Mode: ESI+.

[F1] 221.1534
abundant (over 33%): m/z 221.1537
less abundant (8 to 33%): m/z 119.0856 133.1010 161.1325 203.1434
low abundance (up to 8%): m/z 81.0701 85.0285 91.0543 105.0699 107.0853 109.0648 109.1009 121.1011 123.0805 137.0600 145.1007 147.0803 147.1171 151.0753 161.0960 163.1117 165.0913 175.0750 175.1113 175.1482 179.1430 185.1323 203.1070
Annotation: Ion formula C14H21O2+; adduct and structure open. Estimated probability 1.00. RT = 577 s.
Assigned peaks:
- 221.1537 C14H21O2+ (precursor)
- 203.1434 C14H19O+ (H2O lost)
- 185.1323 C14H17+ (2 H2O lost)
- 179.1430 C12H19O+ (C2H2O lost)
- 175.1482 C13H19+ (CH2O2 lost)
- 175.1113 C12H15O+ (C2H6O lost)
- 165.0913 C10H13O2+ (C4H8 lost)
- 163.1117 C11H15O+ (C3H6O lost)
- 161.1325 C12H17+ (C2H4O2 lost)
- 161.0960 C11H13O+ (C3H8O lost)
- 151.0753 C9H11O2+ (C5H10 lost)
- 147.1171 C11H15+ (C3H6O2 lost)
- 147.0803 C10H11O+ (C4H10O lost)
- 137.0600 C8H9O2+ (C6H12 lost)
- 133.1010 C10H13+ (C4H8O2 lost)
- 123.0805 C8H11O+ (C6H10O lost)
- 121.1011 C9H13+
- 119.0856 C9H11+
- 109.1009 C8H13+
- 109.0648 C7H9O+
- 107.0853 C8H11+
- 105.0699 C8H9+
- 91.0543 C7H7+
- 85.0285 C4H5O2+
- 81.0701 C6H9+

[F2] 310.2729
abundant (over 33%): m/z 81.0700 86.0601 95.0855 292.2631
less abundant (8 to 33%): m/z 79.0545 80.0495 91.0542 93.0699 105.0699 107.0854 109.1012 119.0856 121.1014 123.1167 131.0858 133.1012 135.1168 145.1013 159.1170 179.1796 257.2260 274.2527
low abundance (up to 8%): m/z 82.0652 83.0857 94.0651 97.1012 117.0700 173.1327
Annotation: Ion formula C19H36NO2+; adduct and structure open. Estimated probability 1.00. RT = 581 s.
Assigned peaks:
- 292.2631 C19H34NO+ (H2O lost)
- 274.2527 C19H32N+ (2 H2O lost)
- 257.2260 C19H29+ (2 H2O + NH3 lost)
- 179.1796 C13H23+
- 159.1170 C12H15+
- 135.1168 C10H15+
- 133.1012 C10H13+
- 131.0858 C10H11+
- 123.1167 C9H15+
- 121.1014 C9H13+
- 119.0856 C9H11+
- 117.0700 C9H9+
- 109.1012 C8H13+
- 107.0854 C8H11+
- 105.0699 C8H9+
- 97.1012 C7H13+
- 95.0855 C7H11+
- 94.0651 C6H8N+
- 93.0699 C7H9+
- 91.0542 C7H7+
- 86.0601 C4H8NO+
- 83.0857 C6H11+
- 82.0652 C5H8N+
- 81.0700 C6H9+
- 80.0495 C5H6N+
- 79.0545 C6H7+

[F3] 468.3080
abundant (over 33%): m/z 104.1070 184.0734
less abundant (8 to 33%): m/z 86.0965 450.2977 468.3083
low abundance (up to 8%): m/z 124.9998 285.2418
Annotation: Lipid: LPC 14:0 (C22H46NO7P, [M+H]+). Branching and the place of the chain on the backbone are not determined. RT = 582 s.
Assigned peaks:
- 468.3083 C22H47NO7P+ (precursor)
- 450.2977 C22H45NO6P+ (H2O lost)
- 184.0734 C5H15NO4P+
- 124.9998 C2H6O4P+
- 104.1070 C5H14NO+
- 86.0965 C5H12N+

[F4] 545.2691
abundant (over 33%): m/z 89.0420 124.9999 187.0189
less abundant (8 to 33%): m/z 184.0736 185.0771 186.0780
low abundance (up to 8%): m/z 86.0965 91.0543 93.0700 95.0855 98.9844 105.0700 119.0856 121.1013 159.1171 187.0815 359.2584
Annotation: No confident match or formula. RT = 583 s

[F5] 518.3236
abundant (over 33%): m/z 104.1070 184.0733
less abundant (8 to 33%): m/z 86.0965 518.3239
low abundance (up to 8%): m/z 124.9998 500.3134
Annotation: Fragments are those of a lysophosphatidylcholine. Mass fits LPC 18:3, C26H48NO7P, as [M+H]+. Double-bond position and branching are not determined. RT = 585 s.
Assigned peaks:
- 518.3239 C26H49NO7P+ (precursor)
- 500.3134 C26H47NO6P+ (H2O lost)
- 184.0733 C5H15NO4P+
- 124.9998 C2H6O4P+
- 104.1070 C5H14NO+
- 86.0965 C5H12N+

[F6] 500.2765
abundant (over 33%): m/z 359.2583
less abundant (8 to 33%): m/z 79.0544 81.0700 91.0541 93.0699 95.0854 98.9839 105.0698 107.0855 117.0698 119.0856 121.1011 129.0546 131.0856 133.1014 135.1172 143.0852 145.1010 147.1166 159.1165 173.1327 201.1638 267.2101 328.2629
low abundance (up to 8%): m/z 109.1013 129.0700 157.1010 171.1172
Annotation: Fragments are those of a lysophosphatidylethanolamine. Mass fits LPE 20:5, C25H42NO7P, as [M+H]+. RT = 586 s.
Assigned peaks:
- 359.2583 C23H35O3+
- 328.2629 C22H34NO+
- 267.2101 C20H27+
- 201.1638 C15H21+
- 173.1327 C13H17+
- 171.1172 C13H15+
- 159.1165 C12H15+
- 157.1010 C12H13+
- 147.1166 C11H15+
- 143.0852 C11H11+
- 135.1172 C10H15+
- 133.1014 C10H13+
- 131.0856 C10H11+
- 129.0700 C10H9+
- 129.0546 C6H9O3+
- 121.1011 C9H13+
- 119.0856 C9H11+
- 117.0698 C9H9+
- 109.1013 C8H13+
- 107.0855 C8H11+
- 105.0698 C8H9+
- 98.9839 H4O4P+
- 95.0854 C7H11+
- 93.0699 C7H9+
- 91.0541 C7H7+
- 81.0700 C6H9+
- 79.0544 C6H7+

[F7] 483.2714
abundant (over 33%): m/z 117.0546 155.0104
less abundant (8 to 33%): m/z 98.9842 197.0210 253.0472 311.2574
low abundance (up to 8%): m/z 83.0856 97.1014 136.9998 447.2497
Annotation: [M+H]+ of LPG 16:1, C22H43O9P. Estimated probability 0.96. RT = 590 s.
Assigned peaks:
- 311.2574 C19H35O3+
- 253.0472 C8H14O7P+
- 197.0210 C5H10O6P+
- 155.0104 C3H8O5P+
- 136.9998 C3H6O4P+
- 117.0546 C5H9O3+
- 98.9842 H4O4P+

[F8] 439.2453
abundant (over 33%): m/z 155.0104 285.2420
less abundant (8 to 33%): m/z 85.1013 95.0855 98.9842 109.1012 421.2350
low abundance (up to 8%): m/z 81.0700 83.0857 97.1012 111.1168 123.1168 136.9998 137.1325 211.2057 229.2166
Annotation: Ion formula C20H40O8P+; adduct and structure open. Likely class: Glycerophospholipids. Estimated probability 0.97. RT = 593 s.
Assigned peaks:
- 421.2350 C20H38O7P+ (H2O lost)
- 285.2420 C17H33O3+
- 211.2057 C14H27O+
- 155.0104 C3H8O5P+
- 136.9998 C3H6O4P+
- 123.1168 C9H15+
- 109.1012 C8H13+
- 98.9842 H4O4P+
- 95.0855 C7H11+
- 85.1013 C6H13+
- 81.0700 C6H9+

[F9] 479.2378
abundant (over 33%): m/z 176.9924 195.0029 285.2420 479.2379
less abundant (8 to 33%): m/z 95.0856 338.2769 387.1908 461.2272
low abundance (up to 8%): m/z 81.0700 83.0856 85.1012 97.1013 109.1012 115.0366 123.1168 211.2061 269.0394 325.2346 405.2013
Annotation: [M+Na]+ of LPG 14:0, C20H41O9P. Estimated probability 0.90. RT = 594 s.
Assigned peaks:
- 479.2379 C20H41NaO9P+ (precursor)
- 461.2272 C20H39NaO8P+ (H2O lost)
- 405.2013 C17H35NaO7P+ (C3H6O2 lost)
- 387.1908 C17H33NaO6P+ (C3H8O3 lost)
- 325.2346 C17H34NaO4+
- 285.2420 C17H33O3+
- 269.0394 C6H15NaO8P+
- 195.0029 C3H9NaO6P+
- 176.9924 C3H7NaO5P+
- 109.1012 C8H13+
- 95.0856 C7H11+
- 85.1012 C6H13+
- 81.0700 C6H9+

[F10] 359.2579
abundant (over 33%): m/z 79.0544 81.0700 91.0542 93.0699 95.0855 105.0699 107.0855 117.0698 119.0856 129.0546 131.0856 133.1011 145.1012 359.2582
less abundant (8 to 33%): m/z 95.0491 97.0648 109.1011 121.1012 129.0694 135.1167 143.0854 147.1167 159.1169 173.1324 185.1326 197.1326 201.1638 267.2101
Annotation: Ion formula C23H35O3+; adduct and structure open. Estimated probability 1.00. RT = 594 s.
Assigned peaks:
- 359.2582 C23H35O3+ (precursor)
- 267.2101 C20H27+ (C3H8O3 lost)
- 201.1638 C15H21+
- 197.1326 C15H17+
- 185.1326 C14H17+
- 173.1324 C13H17+
- 159.1169 C12H15+
- 147.1167 C11H15+
- 143.0854 C11H11+
- 135.1167 C10H15+
- 133.1011 C10H13+
- 131.0856 C10H11+
- 129.0694 C10H9+
- 129.0546 C6H9O3+
- 121.1012 C9H13+
- 119.0856 C9H11+
- 117.0698 C9H9+
- 109.1011 C8H13+
- 107.0855 C8H11+
- 105.0699 C8H9+
- 97.0648 C6H9O+
- 95.0855 C7H11+
- 95.0491 C6H7O+
- 93.0699 C7H9+
- 91.0542 C7H7+
- 81.0700 C6H9+
- 79.0544 C6H7+

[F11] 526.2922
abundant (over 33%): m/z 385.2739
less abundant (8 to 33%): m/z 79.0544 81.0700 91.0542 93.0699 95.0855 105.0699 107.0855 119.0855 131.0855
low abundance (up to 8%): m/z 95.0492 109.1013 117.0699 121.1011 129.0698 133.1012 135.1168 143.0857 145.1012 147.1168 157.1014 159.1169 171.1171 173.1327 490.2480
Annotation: Level 3: LPE 22:6 | C27H44NO7P | [M+H]+. Double-bond position and branching are not determined. RT = 596 s.
Assigned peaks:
- 385.2739 C25H37O3+
- 133.1012 C10H13+
- 131.0855 C10H11+
- 121.1011 C9H13+
- 119.0855 C9H11+
- 117.0699 C9H9+
- 107.0855 C8H11+
- 105.0699 C8H9+
- 95.0855 C7H11+
- 93.0699 C7H9+
- 91.0542 C7H7+
- 81.0700 C6H9+
- 79.0544 C6H7+

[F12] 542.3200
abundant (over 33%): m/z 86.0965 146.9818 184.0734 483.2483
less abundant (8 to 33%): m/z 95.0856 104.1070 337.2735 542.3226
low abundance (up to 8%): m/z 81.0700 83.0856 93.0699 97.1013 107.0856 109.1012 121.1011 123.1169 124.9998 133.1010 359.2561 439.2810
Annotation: C26H50NNaO7P+; most likely C26H50NO7P as [M+Na]+. No structure assigned. Likely class: Glycerophospholipids. Estimated probability 0.98. RT = 596 s.
Assigned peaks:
- 542.3226 C26H50NNaO7P+ (precursor)
- 483.2483 C23H41NaO7P+ (C3H9N lost)
- 359.2561 C21H36NaO3+
- 337.2735 C21H37O3+
- 146.9818 C2H5NaO4P+
- 109.1012 C8H13+
- 104.1070 C5H14NO+
- 95.0856 C7H11+
- 86.0965 C5H12N+
- 81.0700 C6H9+

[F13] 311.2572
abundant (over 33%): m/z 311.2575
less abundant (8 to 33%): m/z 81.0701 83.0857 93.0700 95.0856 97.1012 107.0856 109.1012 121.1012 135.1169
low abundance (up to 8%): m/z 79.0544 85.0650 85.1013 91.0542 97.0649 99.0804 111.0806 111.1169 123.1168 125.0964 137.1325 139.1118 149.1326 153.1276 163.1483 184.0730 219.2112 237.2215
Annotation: Ion formula C19H35O3+; adduct and structure open. Likely class: Glycerolipids. Estimated probability 1.00. RT = 599 s.
Assigned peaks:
- 311.2575 C19H35O3+ (precursor)
- 237.2215 C16H29O+ (C3H6O2 lost)
- 219.2112 C16H27+ (C3H8O3 lost)
- 163.1483 C12H19+
- 153.1276 C10H17O+
- 149.1326 C11H17+
- 139.1118 C9H15O+
- 137.1325 C10H17+
- 135.1169 C10H15+
- 125.0964 C8H13O+
- 123.1168 C9H15+
- 121.1012 C9H13+
- 111.1169 C8H15+
- 111.0806 C7H11O+
- 109.1012 C8H13+
- 107.0856 C8H11+
- 99.0804 C6H11O+
- 97.1012 C7H13+
- 97.0649 C6H9O+
- 95.0856 C7H11+
- 93.0700 C7H9+
- 91.0542 C7H7+
- 85.1013 C6H13+
- 85.0650 C5H9O+
- 83.0857 C6H11+
- 81.0701 C6H9+
- 79.0544 C6H7+

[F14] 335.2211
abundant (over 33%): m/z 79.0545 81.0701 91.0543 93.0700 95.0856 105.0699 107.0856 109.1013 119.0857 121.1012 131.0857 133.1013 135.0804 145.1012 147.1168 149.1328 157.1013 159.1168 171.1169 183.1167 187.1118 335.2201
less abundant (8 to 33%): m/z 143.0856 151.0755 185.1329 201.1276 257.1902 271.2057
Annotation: C20H31O4+; most likely C20H30O4 as [M+H]+. No structure assigned. Estimated probability 0.84. RT = 600 s.
Assigned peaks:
- 335.2201 C20H31O4+ (precursor)
- 271.2057 C19H27O+ (CH2O2 + H2O lost)
- 257.1902 C18H25O+ (C2H6O3 lost)
- 201.1276 C14H17O+
- 187.1118 C13H15O+
- 185.1329 C14H17+
- 183.1167 C14H15+
- 171.1169 C13H15+
- 159.1168 C12H15+
- 157.1013 C12H13+
- 151.0755 C9H11O2+
- 149.1328 C11H17+
- 147.1168 C11H15+
- 143.0856 C11H11+
- 135.0804 C9H11O+
- 133.1013 C10H13+
- 131.0857 C10H11+
- 121.1012 C9H13+
- 119.0857 C9H11+
- 109.1013 C8H13+
- 107.0856 C8H11+
- 105.0699 C8H9+
- 95.0856 C7H11+
- 93.0700 C7H9+
- 91.0543 C7H7+
- 81.0701 C6H9+
- 79.0545 C6H7+
Chance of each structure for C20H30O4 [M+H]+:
- 7% 12-epi-eunicin, C=C1C(=O)OC2C1CC1OC2C(C)CCCC(C)=CCCC1(C)O
- 4% 11-epi-sinulariolide, C=C1C(=O)OC2(C)CCC1CC1OC1(C)CCC=C(C)CCC2O
- 89% something else

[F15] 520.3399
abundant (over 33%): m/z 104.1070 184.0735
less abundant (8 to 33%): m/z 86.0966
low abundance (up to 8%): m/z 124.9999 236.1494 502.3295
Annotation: Level 3: LPC 18:2 | C26H50NO7P | [M+H]+. The chain is known only by its carbons and double bonds. RT = 603 s.
Assigned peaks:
- 502.3295 C26H49NO6P+ (H2O lost)
- 184.0735 C5H15NO4P+
- 124.9999 C2H6O4P+
- 104.1070 C5H14NO+
- 86.0966 C5H12N+

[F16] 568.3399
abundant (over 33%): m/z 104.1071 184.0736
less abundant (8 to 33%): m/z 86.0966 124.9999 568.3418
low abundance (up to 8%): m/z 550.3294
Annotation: lysophosphatidylcholine; LPC 22:6; C30H50NO7P; [M+H]+. RT = 603 s.
Assigned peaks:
- 568.3418 C30H51NO7P+ (precursor)
- 550.3294 C30H49NO6P+ (H2O lost)
- 184.0736 C5H15NO4P+
- 124.9999 C2H6O4P+
- 104.1071 C5H14NO+
- 86.0966 C5H12N+

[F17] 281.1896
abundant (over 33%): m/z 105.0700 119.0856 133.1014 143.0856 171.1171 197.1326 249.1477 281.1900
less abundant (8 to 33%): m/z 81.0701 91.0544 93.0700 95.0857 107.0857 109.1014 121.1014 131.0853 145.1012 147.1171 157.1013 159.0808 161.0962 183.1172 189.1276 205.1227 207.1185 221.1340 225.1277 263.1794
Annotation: Ion formula C20H25O+; adduct and structure open. Estimated probability 0.99. RT = 605 s.
Assigned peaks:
- 281.1900 C20H25O+ (precursor)
- 263.1794 C20H23+ (H2O lost)
- 225.1277 C16H17O+ (C4H8 lost)
- 197.1326 C15H17+ (C5H8O lost)
- 189.1276 C13H17O+ (C7H8 lost)
- 183.1172 C14H15+ (C6H10O lost)
- 171.1171 C13H15+
- 161.0962 C11H13O+
- 159.0808 C11H11O+
- 157.1013 C12H13+
- 147.1171 C11H15+
- 143.0856 C11H11+
- 133.1014 C10H13+
- 131.0853 C10H11+
- 121.1014 C9H13+
- 119.0856 C9H11+
- 109.1014 C8H13+
- 107.0857 C8H11+
- 105.0700 C8H9+
- 95.0857 C7H11+
- 93.0700 C7H9+
- 91.0544 C7H7+
- 81.0701 C6H9+

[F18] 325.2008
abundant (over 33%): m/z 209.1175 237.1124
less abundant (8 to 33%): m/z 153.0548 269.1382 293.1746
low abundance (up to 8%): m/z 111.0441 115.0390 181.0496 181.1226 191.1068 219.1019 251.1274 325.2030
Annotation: Tentative composition C18H29O5+. Estimated probability 0.84. RT = 606 s.
Assigned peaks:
- 325.2030 C18H29O5+ (precursor)
- 293.1746 C17H25O4+ (CH4O lost)
- 269.1382 C14H21O5+ (C4H8 lost)
- 237.1124 C13H17O4+ (C5H12O lost)
- 209.1175 C12H17O3+
- 191.1068 C12H15O2+
- 181.0496 C9H9O4+
- 153.0548 C8H9O3+
- 111.0441 C6H7O2+

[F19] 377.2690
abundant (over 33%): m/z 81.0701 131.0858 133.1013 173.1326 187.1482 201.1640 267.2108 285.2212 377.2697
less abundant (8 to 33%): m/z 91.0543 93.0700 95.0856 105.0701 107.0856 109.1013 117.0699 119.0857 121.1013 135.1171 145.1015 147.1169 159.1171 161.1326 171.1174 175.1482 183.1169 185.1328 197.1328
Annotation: Ion formula C23H37O4+; adduct and structure open. Estimated probability 1.00. RT = 606 s.
Assigned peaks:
- 377.2697 C23H37O4+ (precursor)
- 285.2212 C20H29O+ (C3H8O3 lost)
- 267.2108 C20H27+
- 201.1640 C15H21+
- 197.1328 C15H17+
- 187.1482 C14H19+
- 185.1328 C14H17+
- 183.1169 C14H15+
- 175.1482 C13H19+
- 173.1326 C13H17+
- 171.1174 C13H15+
- 161.1326 C12H17+
- 159.1171 C12H15+
- 147.1169 C11H15+
- 135.1171 C10H15+
- 133.1013 C10H13+
- 131.0858 C10H11+
- 121.1013 C9H13+
- 119.0857 C9H11+
- 117.0699 C9H9+
- 109.1013 C8H13+
- 107.0856 C8H11+
- 105.0701 C8H9+
- 95.0856 C7H11+
- 93.0700 C7H9+
- 91.0543 C7H7+
- 81.0701 C6H9+

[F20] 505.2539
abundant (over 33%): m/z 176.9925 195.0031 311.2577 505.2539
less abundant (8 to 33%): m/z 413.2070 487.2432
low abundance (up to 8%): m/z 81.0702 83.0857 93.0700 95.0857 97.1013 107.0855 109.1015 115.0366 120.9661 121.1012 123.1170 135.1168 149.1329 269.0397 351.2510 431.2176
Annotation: [M+Na]+ of LPG 16:1, C22H43O9P. Estimated probability 0.99. RT = 609 s.
Assigned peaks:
- 505.2539 C22H43NaO9P+ (precursor)
- 487.2432 C22H41NaO8P+ (H2O lost)
- 351.2510 C19H36NaO4+
- 311.2577 C19H35O3+
- 195.0031 C3H9NaO6P+
- 176.9925 C3H7NaO5P+
- 121.1012 C9H13+
- 95.0857 C7H11+
- 93.0700 C7H9+
- 83.0857 C6H11+
- 81.0702 C6H9+

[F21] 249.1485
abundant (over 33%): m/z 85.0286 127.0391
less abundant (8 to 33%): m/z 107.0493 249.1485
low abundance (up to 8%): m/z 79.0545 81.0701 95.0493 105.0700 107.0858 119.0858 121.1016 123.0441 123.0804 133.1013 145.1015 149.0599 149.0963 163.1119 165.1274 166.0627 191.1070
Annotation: Ion formula C15H21O3+; adduct and structure open. Estimated probability 1.00. RT = 610 s.
Assigned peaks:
- 249.1485 C15H21O3+ (precursor)
- 149.0599 C9H9O2+
- 127.0391 C6H7O3+
- 107.0493 C7H7O+
- 85.0286 C4H5O2+

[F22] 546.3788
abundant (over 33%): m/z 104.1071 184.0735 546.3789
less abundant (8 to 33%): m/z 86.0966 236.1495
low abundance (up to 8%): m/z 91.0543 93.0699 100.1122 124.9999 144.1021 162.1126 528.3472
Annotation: lyso-DGTS or lyso-DGTA betaine lipid; LDGTS 22:6; C32H51NO6; [M+H]+. The chain is known only by its carbons and double bonds. RT = 611 s.
Assigned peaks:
- 546.3789 C32H52NO6+ (precursor)
- 236.1495 C10H22NO5+
- 144.1021 C7H14NO2+
- 100.1122 C6H14N+

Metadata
Source given for the study: environmental samples
Acquired on: Q Exactive
Study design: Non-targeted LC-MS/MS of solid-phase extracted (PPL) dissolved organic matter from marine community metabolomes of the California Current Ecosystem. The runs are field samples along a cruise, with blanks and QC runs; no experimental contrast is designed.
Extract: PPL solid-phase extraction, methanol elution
Material: seawater dissolved organic matter
Latitude and longitude as deposited: 34.85 N, 121.54 W
Method: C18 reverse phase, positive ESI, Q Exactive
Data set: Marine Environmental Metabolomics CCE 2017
